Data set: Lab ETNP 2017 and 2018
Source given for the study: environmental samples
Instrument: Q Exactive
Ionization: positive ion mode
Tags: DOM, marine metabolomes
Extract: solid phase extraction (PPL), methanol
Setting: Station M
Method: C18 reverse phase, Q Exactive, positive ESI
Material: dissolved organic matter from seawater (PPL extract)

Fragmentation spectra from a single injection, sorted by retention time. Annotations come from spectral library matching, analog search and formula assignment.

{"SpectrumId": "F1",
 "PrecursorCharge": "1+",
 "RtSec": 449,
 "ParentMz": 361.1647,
 "peaks": [[107.0856, 931, "C8H11+"], [109.0647, 966, "C7H9O+"], [119.0858, 956, "C9H11+"], [131.0855, 901, "C10H11+"], [133.1014, 894, "C10H13+"], [145.1010, 818], [157.1014, 1260, "C12H13+"], [159.1168, 920, "C12H15+"], [161.0959, 875, "C11H13O+"], [171.1168, 970, "C13H15+"], [173.0961, 903, "C12H13O+"], [177.0912, 863, "C11H13O2+"], [185.0965, 841, "C13H13O+"], [187.1116, 813, "C13H15O+"], [199.1116, 922, "C14H15O+"], [209.1322, 891, "C16H17+"], [213.1270, 1059, "C15H17O+"], [227.1065, 950, "C15H15O2+"], [227.1429, 1054, "C16H19O+"], [237.1291, 863], [241.1231, 1177, "C16H17O2+"], [255.1398, 1337], [269.1542, 1198, "C18H21O2+ (C2H4O4 lost)"], [283.1338, 1499, "C18H19O3+ (C2H6O3 lost)"], [283.1695, 1041, "C19H23O2+ (CH2O4 lost)"], [287.1651, 812, "C18H23O3+ (C2H2O3 lost)"], [297.1487, 1065, "C19H21O3+ (CH2O2 + H2O lost)"], [297.1850, 919], [301.1445, 1183, "C18H21O4+ (C2H4O2 lost)"], [301.1805, 854], [315.1595, 1719, "C19H23O4+ (CH2O2 lost)"], [325.1440, 847, "C20H21O4+ (2 H2O lost)"], [329.1432, 865], [343.1542, 2324, "C20H23O5+ (H2O lost)"], [343.1914, 1215], [361.1635, 10000, "precursor"]]}
Interpretation: The ion is C20H25O6+. (p = 1.00)

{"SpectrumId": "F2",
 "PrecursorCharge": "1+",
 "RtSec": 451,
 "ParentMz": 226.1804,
 "peaks": [[79.0545, 188, "C6H7+"], [81.0701, 911, "C6H9+"], [83.0857, 884, "C6H11+"], [84.9598, 208], [86.0603, 98], [93.0700, 360, "C7H9+"], [95.0856, 862, "C7H11+"], [96.0809, 133, "C6H10N+"], [97.0648, 242, "C6H9O+"], [97.1014, 518, "C7H13+"], [100.0758, 203, "C5H10NO+"], [107.0857, 665, "C8H11+"], [109.0650, 119], [109.1013, 246, "C8H13+"], [110.0967, 398, "C7H12N+"], [111.0804, 262, "C7H11O+"], [114.0915, 178, "C6H12NO+"], [121.1013, 614, "C9H13+"], [123.1168, 156, "C9H15+"], [124.1123, 356, "C8H14N+"], [125.0965, 142, "C8H13O+"], [131.0857, 164, "C10H11+ (C3H13NO2 lost)"], [135.1171, 156, "C10H15+ (C3H9NO2 lost)"], [137.1327, 138, "C10H17+ (C3H7NO2 lost)"], [138.0915, 253, "C8H12NO+ (C5H12O lost)"], [138.1277, 244, "C9H16N+ (C4H8O2 lost)"], [147.1172, 99], [162.0077, 339], [163.1483, 1129, "C12H19+ (CH5NO2 lost)"], [173.1327, 332, "C13H17+ (2 H2O + NH3 lost)"], [180.1749, 3311, "C12H22N+ (CH2O2 lost)"], [181.1590, 367, "C12H21O+ (CH3NO lost)"], [190.1595, 122], [198.1853, 445, "C12H24NO+ (CO lost)"], [208.1699, 3306, "C13H22NO+ (H2O lost)"], [226.1805, 10000, "precursor"]]}
Interpretation: The ion is C13H24NO2+. (p = 0.99)

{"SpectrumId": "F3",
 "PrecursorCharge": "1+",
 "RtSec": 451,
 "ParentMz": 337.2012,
 "peaks": [[97.0286, 3469, "C5H5O2+"], [107.0856, 992, "C8H11+"], [119.0856, 953, "C9H11+"], [123.0808, 954, "C8H11O+"], [131.0857, 844, "C10H11+"], [145.1013, 1094], [151.0755, 3584, "C9H11O2+"], [157.1015, 1019, "C12H13+"], [159.1174, 845, "C12H15+"], [161.0964, 1138, "C11H13O+"], [171.1174, 1226, "C13H15+"], [175.1121, 1293, "C12H15O+"], [185.0963, 792, "C13H13O+"], [185.1325, 784, "C14H17+"], [189.0914, 827, "C12H13O2+"], [189.1277, 1487, "C13H17O+"], [199.1123, 1122], [203.1068, 950, "C13H15O2+"], [207.1382, 1685, "C13H19O2+"], [213.1276, 1182], [217.1225, 1553, "C14H17O2+"], [231.1381, 1257, "C15H19O2+"], [235.1333, 9673, "C14H19O3+"], [241.1225, 925, "C16H17O2+ (C3H12O3 lost)"], [245.1169, 1226], [245.1543, 967, "C16H21O2+ (C3H8O3 lost)"], [259.1332, 1641, "C16H19O3+ (C3H10O2 lost)"], [273.1490, 1174, "C17H21O3+ (C2H8O2 lost)"], [277.1442, 1055, "C16H21O4+ (C3H8O lost)"], [287.1283, 1086], [291.1593, 1263, "C17H23O4+ (C2H6O lost)"], [305.1386, 963], [305.1754, 1360, "C18H25O4+ (CH4O lost)"], [319.1544, 1730], [319.1908, 1170, "C19H27O4+ (H2O lost)"], [337.2015, 10000, "precursor"]]}
Interpretation: The ion is C19H29O5+. (p = 0.99)

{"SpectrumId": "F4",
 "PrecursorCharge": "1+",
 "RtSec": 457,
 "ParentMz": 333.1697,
 "peaks": [[81.0702, 1311, "C6H9+"], [93.0700, 1467, "C7H9+"], [107.0856, 1835, "C8H11+"], [109.0652, 1254, "C7H9O+"], [119.0856, 2137, "C9H11+"], [121.1014, 1458, "C9H13+"], [133.1013, 1423, "C10H13+"], [135.0805, 1259, "C9H11O+"], [143.0854, 1671, "C11H11+"], [145.1013, 1443], [157.1014, 1896, "C12H13+"], [159.1171, 1672, "C12H15+"], [161.0960, 1619, "C11H13O+"], [171.1167, 2393, "C13H15+"], [173.0962, 1302, "C12H13O+"], [173.1331, 1302, "C13H17+"], [183.1167, 1270, "C14H15+"], [185.0962, 1768, "C13H13O+"], [185.1324, 2164, "C14H17+"], [187.1123, 1296, "C13H15O+"], [197.1178, 1252, "C11H17O3+"], [199.1121, 1697, "C14H15O+"], [213.1279, 2136, "C15H17O+"], [227.1071, 1598, "C15H15O2+"], [227.1431, 2224, "C16H19O+"], [241.1230, 1484, "C16H17O2+ (C3H8O3 lost)"], [241.1593, 1577, "C17H21O+ (C2H4O4 lost)"], [255.1396, 2164], [269.1547, 1661, "C18H21O2+ (CH2O2 + H2O lost)"], [273.1121, 1492, "C16H17O4+ (C3H8O lost)"], [273.1500, 2052], [287.1657, 2451], [301.1454, 1365], [315.1602, 4016, "C19H23O4+ (H2O lost)"], [315.1966, 1805], [333.1701, 10000, "precursor"]]}
Interpretation: The ion is C19H25O5+. (p = 1.00)

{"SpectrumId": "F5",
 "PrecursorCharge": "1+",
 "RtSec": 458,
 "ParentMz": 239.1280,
 "peaks": [[83.0494, 1125, "C5H7O+"], [91.0544, 399], [93.0700, 404, "C7H9+"], [95.0492, 596, "C6H7O+"], [105.0337, 10000, "C7H5O+"], [105.0700, 599, "C8H9+"], [107.0857, 580, "C8H11+"], [109.0649, 444, "C7H9O+"], [109.1013, 1018, "C8H13+"], [111.0806, 392], [117.0911, 396], [119.0857, 1029, "C9H11+"], [121.1013, 994, "C9H13+"], [123.0806, 1149, "C8H11O+"], [133.1014, 1015, "C10H13+"], [135.0804, 409, "C9H11O+"], [137.0963, 694, "C9H13O+"], [139.0756, 467, "C8H11O2+"], [147.0806, 613, "C10H11O+ (C3H8O3 lost)"], [151.0755, 395], [151.1120, 834, "C10H15O+ (C3H4O3 lost)"], [153.0910, 691, "C9H13O2+ (C4H6O2 lost)"], [161.0963, 1621, "C11H13O+ (C2H6O3 lost)"], [163.0755, 9287, "C10H11O2+ (C3H8O2 lost)"], [163.1115, 523, "C11H15O+ (C2H4O3 lost)"], [165.0912, 716, "C10H13O2+ (C3H6O2 lost)"], [179.0715, 424, "C10H11O3+ (C3H8O lost)"], [179.1069, 3301, "C11H15O2+ (C2H4O2 lost)"], [181.0859, 779, "C10H13O3+ (C3H6O lost)"], [189.0912, 695, "C12H13O2+ (CH6O2 lost)"], [193.1227, 941, "C12H17O2+ (CH2O2 lost)"], [197.1174, 2900, "C11H17O3+ (C2H2O lost)"], [207.1017, 788, "C12H15O3+ (CH4O lost)"], [221.1176, 1187, "C13H17O3+ (H2O lost)"], [221.1530, 536], [239.1274, 3420, "precursor"]]}
Interpretation: C13H19O4+; most likely C13H18O4 as [M+H]+. No structure assigned. Class: Benzene and substituted derivatives. (p = 0.97)

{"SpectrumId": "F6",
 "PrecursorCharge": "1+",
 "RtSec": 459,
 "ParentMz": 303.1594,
 "peaks": [[81.0699, 1224, "C6H9+"], [107.0858, 1479, "C8H11+"], [119.0856, 1447, "C9H11+"], [121.1013, 1230, "C9H13+"], [123.0806, 1127, "C8H11O+"], [133.1011, 1276, "C10H13+"], [151.0755, 1239, "C9H11O2+"], [157.1015, 1406, "C12H13+"], [159.0804, 1438, "C11H11O+"], [159.1173, 1722, "C12H15+"], [169.1008, 1278, "C13H13+"], [171.1172, 1371, "C13H15+"], [173.0964, 1438, "C12H13O+"], [183.1171, 1700, "C14H15+"], [185.0960, 1141, "C13H13O+"], [187.0756, 2429, "C12H11O2+"], [187.1116, 1206, "C13H15O+"], [197.0967, 1292, "C14H13O+"], [197.1333, 1593, "C15H17+"], [199.1120, 1327, "C14H15O+"], [201.0903, 1202, "C13H13O2+"], [201.1273, 1890, "C14H17O+"], [215.1076, 1235, "C14H15O2+ (C4H8O2 lost)"], [215.1436, 1186, "C15H19O+ (C3H4O3 lost)"], [225.1284, 1959, "C16H17O+ (C2H6O3 lost)"], [227.1064, 1247, "C15H15O2+ (C3H8O2 lost)"], [229.1229, 1414, "C15H17O2+ (C3H6O2 lost)"], [239.1437, 1332, "C17H19O+ (CH2O2 + H2O lost)"], [243.0998, 1329], [243.1383, 3413, "C16H19O2+ (C2H4O2 lost)"], [247.0970, 4358, "C14H15O4+ (C4H8 lost)"], [257.1539, 2915, "C17H21O2+ (CH2O2 lost)"], [267.1385, 1576, "C18H19O2+ (2 H2O lost)"], [285.1491, 6841, "C18H21O3+ (H2O lost)"], [285.1845, 1771], [303.1593, 10000, "precursor"]]}
Interpretation: The ion is C18H23O4+. (p = 1.00)

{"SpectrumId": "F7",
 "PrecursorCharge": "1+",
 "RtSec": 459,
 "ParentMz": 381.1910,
 "peaks": [[93.0701, 4712, "C7H9+"], [105.0701, 4320, "C8H9+"], [107.0856, 5415, "C8H11+"], [109.0650, 4601, "C7H9O+"], [119.0858, 5243, "C9H11+"], [123.0807, 3825, "C8H11O+"], [133.1010, 5293, "C10H13+"], [145.1015, 5233], [157.1011, 4166, "C12H13+"], [159.0804, 4044, "C11H11O+"], [159.1173, 5364, "C12H15+"], [161.0958, 4123, "C11H13O+"], [173.0959, 5748, "C12H13O+"], [187.1115, 3774, "C13H15O+"], [189.0911, 3860, "C12H13O2+"], [201.0913, 4135, "C13H13O2+"], [201.1272, 4194, "C14H17O+"], [203.1066, 3936, "C13H15O2+"], [215.1073, 5101, "C14H15O2+"], [215.1431, 3832, "C15H19O+"], [229.1230, 5986, "C15H17O2+"], [243.1383, 7083, "C16H19O2+"], [257.1173, 4168], [257.1545, 4803, "C17H21O2+"], [271.1334, 5627, "C17H19O3+"], [275.1281, 3900, "C16H19O4+"], [285.1487, 7133, "C18H21O3+ (C2H8O4 lost)"], [289.1433, 5008, "C17H21O4+ (C3H8O3 lost)"], [303.1593, 6507, "C18H23O4+ (C2H6O3 lost)"], [317.1754, 5187, "C19H25O4+ (CH2O2 + H2O lost)"], [331.1542, 5354, "C19H23O5+ (CH6O2 lost)"], [345.1701, 3923, "C20H25O5+ (2 H2O lost)"], [349.1287, 4067], [349.1638, 4628, "C19H25O6+ (CH4O lost)"], [363.1812, 7113, "C20H27O6+ (H2O lost)"], [381.1902, 10000, "precursor"]]}
Interpretation: C20H29O7+; most likely C20H28O7 as [M+H]+. No structure assigned. (p = 0.95)

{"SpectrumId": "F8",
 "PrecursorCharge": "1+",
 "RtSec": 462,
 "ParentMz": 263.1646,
 "peaks": [[81.0701, 586, "C6H9+"], [105.0700, 641, "C8H9+"], [107.0858, 582, "C8H11+"], [109.0650, 574, "C7H9O+"], [119.0856, 1228, "C9H11+"], [121.1013, 586, "C9H13+"], [131.0858, 651, "C10H11+"], [133.1014, 1122, "C10H13+"], [135.0805, 768, "C9H11O+"], [143.0856, 1089, "C11H11+"], [145.1015, 765], [147.0805, 1522, "C10H11O+"], [147.1172, 676, "C11H15+"], [157.1015, 1379, "C12H13+"], [159.0809, 756, "C11H11O+"], [159.1171, 1120, "C12H15+"], [161.0963, 1560, "C11H13O+"], [163.0755, 577, "C10H11O2+"], [171.1173, 893, "C13H15+ (C3H8O3 lost)"], [175.0751, 640, "C11H11O2+ (C5H12O lost)"], [175.1119, 931, "C12H15O+ (C4H8O2 lost)"], [185.0966, 967, "C13H13O+ (C3H10O2 lost)"], [185.1325, 840, "C14H17+ (C2H6O3 lost)"], [189.0911, 1521, "C12H13O2+ (C4H10O lost)"], [189.1271, 813, "C13H17O+ (C3H6O2 lost)"], [199.1121, 830, "C14H15O+ (C2H8O2 lost)"], [203.0699, 612], [203.1068, 1697, "C13H15O2+ (C3H8O lost)"], [203.1432, 1339, "C14H19O+ (C2H4O2 lost)"], [207.1016, 1013, "C12H15O3+ (C4H8 lost)"], [217.1225, 1222, "C14H17O2+ (C2H6O lost)"], [217.1579, 565], [231.0999, 694], [245.1170, 1158], [245.1541, 1433, "C16H21O2+ (H2O lost)"], [263.1646, 10000, "precursor"]]}
Interpretation: The ion is C16H23O3+. (p = 1.00)

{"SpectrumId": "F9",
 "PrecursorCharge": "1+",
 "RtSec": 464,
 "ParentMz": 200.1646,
 "peaks": [[79.0545, 588, "C6H7+"], [81.0702, 10000, "C6H9+"], [83.0494, 253], [83.0857, 663, "C6H11+"], [85.0650, 4531, "C5H9O+"], [91.0544, 880, "C7H7+"], [93.0700, 401, "C7H9+"], [95.0857, 9600, "C7H11+"], [97.0649, 740, "C6H9O+"], [97.1013, 299], [99.0806, 827, "C6H11O+"], [105.0701, 1237, "C8H9+ (C3H13NO2 lost)"], [107.0857, 565, "C8H11+ (C3H11NO2 lost)"], [109.0648, 206], [116.1436, 505, "C7H18N+ (C4H4O2 lost)"], [119.0857, 1470, "C9H11+ (C2H11NO2 lost)"], [121.1013, 1223, "C9H13+ (C2H9NO2 lost)"], [123.0806, 313], [123.1169, 1490, "C9H15+ (C2H7NO2 lost)"], [127.0756, 220], [128.9510, 584], [135.1169, 267], [137.1326, 776, "C10H17+ (CH5NO2 lost)"], [146.9615, 510], [147.1170, 4805, "C11H15+ (2 H2O + NH3 lost)"], [153.1275, 216], [165.1277, 3674, "C11H17O+ (H2O + NH3 lost)"], [182.1541, 201], [183.1383, 1604, "C11H19O2+ (NH3 lost)"], [200.1651, 765, "precursor"]]}
Interpretation: The ion is C11H22NO2+. (p = 0.96)

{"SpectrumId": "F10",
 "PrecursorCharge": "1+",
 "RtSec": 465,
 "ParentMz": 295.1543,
 "peaks": [[83.0494, 2695, "C5H7O+"], [93.0699, 3252, "C7H9+"], [95.0857, 3433, "C7H11+"], [105.0700, 3218, "C8H9+"], [107.0856, 3928, "C8H11+"], [109.0649, 2705, "C7H9O+"], [115.0391, 3408, "C5H7O3+"], [119.0856, 4509, "C9H11+"], [121.1012, 3037, "C9H13+"], [123.0807, 3010, "C8H11O+"], [133.1014, 6318, "C10H13+"], [143.0856, 3818, "C11H11+"], [147.0806, 3918, "C10H11O+"], [147.1169, 3354, "C11H15+"], [157.1012, 4678, "C12H13+"], [161.0963, 4653, "C11H13O+"], [171.1171, 4053, "C13H15+"], [175.0753, 4661, "C11H11O2+"], [175.1119, 7251, "C12H15O+"], [185.0963, 4146, "C13H13O+"], [189.0914, 4541, "C12H13O2+"], [189.1275, 5195, "C13H17O+"], [203.0710, 2749], [203.1069, 9575, "C13H15O2+ (C3H8O3 lost)"], [217.0873, 2773], [217.1225, 7778, "C14H17O2+ (C2H6O3 lost)"], [221.1165, 3640, "C13H17O3+ (C3H6O2 lost)"], [231.1013, 3579, "C14H15O3+ (C2H8O2 lost)"], [231.1378, 3357, "C15H19O2+ (CH2O2 + H2O lost)"], [235.1331, 7749, "C14H19O3+ (C2H4O2 lost)"], [245.1178, 3584, "C15H17O3+ (CH6O2 lost)"], [249.1477, 3521], [263.1283, 7466, "C15H19O4+ (CH4O lost)"], [277.1439, 5493, "C16H21O4+ (H2O lost)"], [277.1811, 2983], [295.1539, 10000, "precursor"]]}
Interpretation: C16H23O5+; most likely C16H22O5 as [M+H]+. No structure assigned. (p = 0.84)

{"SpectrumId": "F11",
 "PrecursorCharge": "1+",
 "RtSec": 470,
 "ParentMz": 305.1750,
 "peaks": [[105.0700, 1486, "C8H9+"], [107.0856, 1554, "C8H11+"], [109.0650, 1357, "C7H9O+"], [119.0856, 1749, "C9H11+"], [123.0807, 1339, "C8H11O+"], [133.1014, 1312, "C10H13+"], [135.0805, 1431, "C9H11O+"], [143.0856, 1285, "C11H11+"], [145.1015, 1755], [157.1015, 2455, "C12H13+"], [159.1172, 1667, "C12H15+"], [161.0964, 1729, "C11H13O+"], [163.0757, 2012, "C10H11O2+"], [171.1168, 2576, "C13H15+"], [173.1327, 1514, "C13H17+"], [185.0963, 2002, "C13H13O+"], [185.1328, 1851, "C14H17+"], [199.1119, 1730, "C14H15O+"], [199.1484, 1383, "C15H19+"], [203.1070, 1732, "C13H15O2+"], [205.1224, 1393, "C13H17O2+"], [213.0914, 1471], [213.1277, 1484, "C15H17O+ (C3H8O3 lost)"], [227.1075, 1699, "C15H15O2+ (C3H10O2 lost)"], [227.1432, 1891, "C16H19O+ (C2H6O3 lost)"], [231.1018, 1489, "C14H15O3+ (C4H10O lost)"], [231.1369, 1740], [241.1590, 1512, "C17H21O+ (CH2O2 + H2O lost)"], [245.1171, 2808, "C15H17O3+ (C3H8O lost)"], [245.1539, 3113, "C16H21O2+ (C2H4O2 lost)"], [259.1316, 1735], [259.1690, 2581, "C17H23O2+ (CH2O2 lost)"], [273.1483, 1660, "C17H21O3+ (CH4O lost)"], [287.1288, 1550], [287.1644, 4075, "C18H23O3+ (H2O lost)"], [305.1747, 10000, "precursor"]]}
Interpretation: The ion is C18H25O4+. (p = 1.00)

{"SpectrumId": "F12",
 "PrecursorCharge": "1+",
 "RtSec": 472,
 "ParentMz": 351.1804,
 "peaks": [[81.0701, 2251, "C6H9+"], [93.0699, 2220, "C7H9+"], [107.0857, 3212, "C8H11+"], [109.0652, 2284, "C7H9O+"], [119.0857, 2772, "C9H11+"], [123.0806, 2367, "C8H11O+"], [133.1013, 2928, "C10H13+"], [135.0807, 2384, "C9H11O+"], [143.0857, 2382, "C11H11+"], [145.1014, 2887], [157.1014, 2996, "C12H13+"], [159.1173, 2813, "C12H15+"], [161.0963, 2898, "C11H13O+"], [171.1167, 3002, "C13H15+"], [173.0963, 2417, "C12H13O+"], [185.1326, 2963, "C14H17+"], [187.1119, 2194, "C13H15O+"], [199.1117, 3097, "C14H15O+"], [203.1069, 2321, "C13H15O2+"], [213.1280, 3450, "C15H17O+"], [217.1226, 2691, "C14H17O2+"], [227.1432, 2516, "C16H19O+"], [231.1023, 2438, "C14H15O3+"], [231.1383, 3138, "C15H19O2+"], [245.1546, 3141, "C16H21O2+"], [255.1392, 2813, "C17H19O2+ (C2H8O4 lost)"], [259.1326, 2695, "C16H19O3+ (C3H8O3 lost)"], [273.1491, 5325, "C17H21O3+ (C2H6O3 lost)"], [287.1644, 3814, "C18H23O3+ (CH2O2 + H2O lost)"], [291.1594, 3018, "C17H23O4+ (C2H4O2 lost)"], [301.1441, 3507, "C18H21O4+ (CH6O2 lost)"], [305.1751, 2824, "C18H25O4+ (CH2O2 lost)"], [315.1590, 2716, "C19H23O4+ (2 H2O lost)"], [319.1547, 3231, "C18H23O5+ (CH4O lost)"], [333.1702, 5293, "C19H25O5+ (H2O lost)"], [351.1794, 10000, "precursor"]]}
Interpretation: C19H27O6+; most likely C19H26O6 as [M+H]+. No structure assigned. (p = 0.86)

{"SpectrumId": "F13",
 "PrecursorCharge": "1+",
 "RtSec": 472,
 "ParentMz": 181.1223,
 "peaks": [[79.0544, 167, "C6H7+"], [81.0701, 205, "C6H9+"], [83.0493, 87], [83.0857, 85, "C6H11+ (C5H6O2 lost)"], [91.0543, 104, "C7H7+ (C4H10O2 lost)"], [93.0700, 562, "C7H9+ (C4H8O2 lost)"], [95.0493, 104], [95.0856, 535, "C7H11+ (C4H6O2 lost)"], [97.0649, 105, "C6H9O+ (C5H8O lost)"], [97.9916, 51], [105.0700, 89, "C8H9+ (C3H8O2 lost)"], [107.0493, 89, "C7H7O+ (C4H10O lost)"], [107.0856, 1163, "C8H11+ (C3H6O2 lost)"], [109.0644, 59], [109.1013, 98, "C8H13+ (C3H4O2 lost)"], [111.0443, 78, "C6H7O2+ (C5H10 lost)"], [111.0806, 53], [116.0019, 71], [119.0856, 156, "C9H11+ (C2H6O2 lost)"], [121.0649, 299, "C8H9O+ (C3H8O lost)"], [121.1013, 1047, "C9H13+ (C2H4O2 lost)"], [123.0805, 363, "C8H11O+ (C3H6O lost)"], [125.0598, 363, "C7H9O2+ (C4H8 lost)"], [135.0809, 105], [135.1169, 2097, "C10H15+ (CH2O2 lost)"], [137.0963, 57], [137.1324, 74, "C10H17+ (CO2 lost)"], [139.0755, 449, "C8H11O2+ (C3H6 lost)"], [139.1117, 58], [145.1013, 508], [149.0961, 99], [153.1274, 153, "C10H17O+ (CO lost)"], [163.0757, 61], [163.1119, 1825, "C11H15O+ (H2O lost)"], [181.1224, 10000, "precursor"]]}
Interpretation: Putatively Dihydroactinidiolide (C11H16O2, [M+H]+): C1(=O)C=C2C(C)(C)CCCC2(C)O1. Compound class: Organoheterocyclic compounds > Benzofurans.

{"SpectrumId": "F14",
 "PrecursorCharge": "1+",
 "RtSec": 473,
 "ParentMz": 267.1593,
 "peaks": [[83.0494, 691, "C5H7O+"], [93.0699, 1293, "C7H9+"], [95.0856, 1046, "C7H11+"], [97.0649, 3030, "C6H9O+"], [107.0856, 555, "C8H11+"], [109.0649, 972, "C7H9O+"], [111.0805, 809, "C7H11O+"], [119.0855, 698, "C9H11+"], [123.0805, 1552, "C8H11O+"], [129.0910, 1044], [133.1011, 701, "C10H13+"], [137.0959, 557, "C9H13O+"], [139.0755, 1197, "C8H11O2+"], [147.0806, 634, "C10H11O+"], [147.1169, 608, "C11H15+"], [151.0755, 1609, "C9H11O2+"], [151.1119, 1567, "C10H15O+"], [161.0962, 742, "C11H13O+"], [161.1328, 616, "C12H17+"], [165.0910, 1183, "C10H13O2+"], [169.0860, 681, "C9H13O3+ (C6H10O lost)"], [171.1169, 715], [175.0756, 619], [175.1119, 1030, "C12H15O+ (C3H8O3 lost)"], [189.0910, 533], [189.1275, 1932, "C13H17O+ (C2H6O3 lost)"], [193.0861, 639, "C11H13O3+ (C4H10O lost)"], [193.1224, 3269, "C12H17O2+ (C3H6O2 lost)"], [199.1117, 796], [207.1017, 773, "C12H15O3+ (C3H8O lost)"], [207.1381, 9766, "C13H19O2+ (C2H4O2 lost)"], [217.1225, 4663, "C14H17O2+ (CH6O2 lost)"], [222.1855, 678], [235.1330, 10000, "C14H19O3+ (CH4O lost)"], [249.1483, 734, "C15H21O3+ (H2O lost)"], [267.1591, 8901, "precursor"]]}
Interpretation: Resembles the [M+H]+ spectrum of Methyl jasmonate (CCC=CCC1C(=O)CCC1CC(=O)OC, m/z 225.1485); the precursor differs by +C2H2O. Likely C15H22O4, observed as [M+H]+. The scaffold is a hypothesis.

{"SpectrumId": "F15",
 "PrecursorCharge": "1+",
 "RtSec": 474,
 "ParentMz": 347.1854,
 "peaks": [[107.0856, 1092, "C8H11+"], [119.0855, 1294, "C9H11+"], [131.0858, 1007, "C10H11+"], [133.1012, 1392, "C10H13+"], [135.0806, 1177, "C9H11O+"], [145.1013, 1318], [157.1016, 1313, "C12H13+"], [159.1171, 1186, "C12H15+"], [161.0965, 997, "C11H13O+"], [171.1167, 1389, "C13H15+"], [173.0961, 1154, "C12H13O+"], [183.1171, 1054, "C14H15+"], [185.0966, 1313, "C13H13O+"], [185.1329, 1248, "C14H17+"], [187.1117, 1239, "C13H15O+"], [197.1330, 995, "C15H17+"], [199.1118, 1532, "C14H15O+"], [209.1324, 1254, "C16H17+"], [213.1281, 1727, "C15H17O+"], [227.1068, 1393, "C15H15O2+"], [227.1434, 1581, "C16H19O+"], [241.1230, 1536, "C16H17O2+"], [241.1594, 1288, "C17H21O+"], [255.1383, 1261, "C17H19O2+ (C3H8O3 lost)"], [255.1754, 1150, "C18H23O+ (C2H4O4 lost)"], [269.1183, 1184, "C17H17O3+ (C3H10O2 lost)"], [269.1542, 2461, "C18H21O2+ (C2H6O3 lost)"], [283.1697, 1885, "C19H23O2+ (CH2O2 + H2O lost)"], [287.1288, 1014, "C17H19O4+ (C3H8O lost)"], [287.1645, 1871, "C18H23O3+ (C2H4O2 lost)"], [301.1797, 1760, "C19H25O3+ (CH2O2 lost)"], [311.1640, 1467, "C20H23O3+ (2 H2O lost)"], [315.1599, 2034, "C19H23O4+ (CH4O lost)"], [329.1381, 1350], [329.1753, 3064, "C20H25O4+ (H2O lost)"], [347.1853, 10000, "precursor"]]}
Interpretation: The ion is C20H27O5+. (p = 1.00)

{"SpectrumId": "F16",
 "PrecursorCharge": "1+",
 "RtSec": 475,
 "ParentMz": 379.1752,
 "peaks": [[105.0698, 1431, "C8H9+"], [107.0857, 1384, "C8H11+"], [119.0857, 1628, "C9H11+"], [121.1013, 1287, "C9H13+"], [133.1013, 1357, "C10H13+"], [145.1014, 1378], [157.1012, 1606, "C12H13+"], [171.1170, 1362, "C13H15+"], [173.0964, 1710, "C12H13O+"], [185.1323, 1372, "C14H17+"], [191.1067, 1191, "C12H15O2+"], [199.1121, 1353, "C14H15O+"], [203.1065, 1224, "C13H15O2+"], [213.1279, 1396, "C15H17O+"], [227.1073, 1508, "C15H15O2+"], [241.1230, 2040, "C16H17O2+"], [255.1386, 1959, "C17H19O2+"], [259.1332, 1560, "C16H19O3+"], [269.1199, 1180], [269.1525, 1603], [273.1491, 1561, "C17H21O3+"], [283.1335, 1443, "C18H19O3+ (C2H8O4 lost)"], [287.1291, 1310, "C17H19O4+ (C3H8O3 lost)"], [287.1648, 1327, "C18H23O3+ (C2H4O4 lost)"], [301.1439, 2100, "C18H21O4+ (C2H6O3 lost)"], [301.1797, 1425, "C19H25O3+ (CH2O4 lost)"], [315.1595, 1381, "C19H23O4+ (CH2O2 + H2O lost)"], [319.1548, 1411, "C18H23O5+ (C2H4O2 lost)"], [329.1380, 1433, "C19H21O5+ (CH6O2 lost)"], [329.1759, 1295], [333.1699, 1335, "C19H25O5+ (CH2O2 lost)"], [343.1914, 1210], [347.1490, 1775, "C19H23O6+ (CH4O lost)"], [361.1630, 2062], [361.2045, 1326], [379.1738, 10000, "precursor"]]}
Interpretation: C20H27O7+; most likely C20H26O7 as [M+H]+. No structure assigned. (p = 0.90)

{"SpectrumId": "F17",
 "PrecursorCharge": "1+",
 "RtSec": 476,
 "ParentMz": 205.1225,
 "peaks": [[81.0701, 98, "C6H9+"], [85.0286, 1813, "C4H5O2+"], [91.0543, 235, "C7H7+"], [93.0701, 323, "C7H9+"], [95.0493, 109, "C6H7O+"], [105.0701, 411, "C8H9+"], [107.0857, 492, "C8H11+ (C5H6O2 lost)"], [109.0649, 128, "C7H9O+ (C6H8O lost)"], [117.0698, 266, "C9H9+ (C4H8O2 lost)"], [119.0856, 871, "C9H11+ (C4H6O2 lost)"], [121.0649, 176, "C8H9O+ (C5H8O lost)"], [121.1013, 810, "C9H13+ (C4H4O2 lost)"], [123.0806, 120, "C8H11O+ (C5H6O lost)"], [131.0856, 489, "C10H11+ (C3H6O2 lost)"], [133.1013, 168, "C10H13+ (C3H4O2 lost)"], [135.0808, 181, "C9H11O+ (C4H6O lost)"], [135.1169, 230, "C10H15+ (C3H2O2 lost)"], [145.0652, 284, "C10H9O+ (C3H8O lost)"], [145.1013, 1147], [147.0805, 401, "C10H11O+ (C3H6O lost)"], [147.1170, 111, "C11H15+ (C2H2O2 lost)"], [149.0233, 122], [149.0602, 197, "C9H9O2+ (C4H8 lost)"], [149.0963, 127, "C10H13O+ (C3H4O lost)"], [159.0806, 420, "C11H11O+ (C2H6O lost)"], [159.1171, 667, "C12H15+ (CH2O2 lost)"], [161.0966, 181, "C11H13O+ (C2H4O lost)"], [163.0756, 179, "C10H11O2+ (C3H6 lost)"], [163.1119, 1082, "C11H15O+ (C2H2O lost)"], [173.0598, 111], [173.0962, 121, "C12H13O+ (CH4O lost)"], [175.1122, 289, "C12H15O+ (CH2O lost)"], [177.0910, 295, "C11H13O2+ (C2H4 lost)"], [177.1275, 214, "C12H17O+ (CO lost)"], [187.1123, 381, "C13H15O+ (H2O lost)"], [205.1226, 10000, "precursor"]]}
Interpretation: The ion is C13H17O2+. (p = 1.00)

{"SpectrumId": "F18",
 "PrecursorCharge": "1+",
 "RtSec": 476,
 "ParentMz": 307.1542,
 "peaks": [[95.0857, 5964, "C7H11+"], [105.0700, 1930, "C8H9+"], [107.0856, 2293, "C8H11+"], [109.0649, 2356, "C7H9O+"], [109.1014, 1910, "C8H13+"], [119.0857, 2272, "C9H11+"], [121.1015, 2322, "C9H13+"], [133.1013, 2329, "C10H13+"], [135.0805, 2087, "C9H11O+"], [145.1013, 2646], [149.0960, 1865, "C10H13O+"], [155.0705, 2362, "C8H11O3+"], [159.0807, 2035, "C11H11O+"], [159.1171, 3123, "C12H15+"], [163.0760, 1946, "C10H11O2+"], [173.0963, 2695, "C12H13O+"], [173.1327, 2767, "C13H17+"], [185.1324, 1880, "C14H17+"], [187.1119, 4083, "C13H15O+"], [189.1273, 3054, "C13H17O+"], [201.1275, 2495, "C14H17O+"], [203.1436, 1919, "C14H19O+"], [205.1226, 2560, "C13H17O2+"], [215.1073, 2742, "C14H15O2+ (C3H8O3 lost)"], [229.1225, 3656, "C15H17O2+ (C2H6O3 lost)"], [231.1380, 3821, "C15H19O2+ (C2H4O3 lost)"], [233.1168, 2001, "C14H17O3+ (C3H6O2 lost)"], [243.1383, 1846, "C16H19O2+ (CH2O2 + H2O lost)"], [247.1324, 2878, "C15H19O3+ (C2H4O2 lost)"], [249.1488, 3703, "C15H21O3+ (C2H2O2 lost)"], [261.1491, 2243, "C16H21O3+ (CH2O2 lost)"], [271.1693, 2043], [275.1285, 2927, "C16H19O4+ (CH4O lost)"], [289.1443, 3127, "C17H21O4+ (H2O lost)"], [289.1804, 5924], [307.1532, 10000, "precursor"]]}
Interpretation: The ion is C17H23O5+. (p = 1.00)
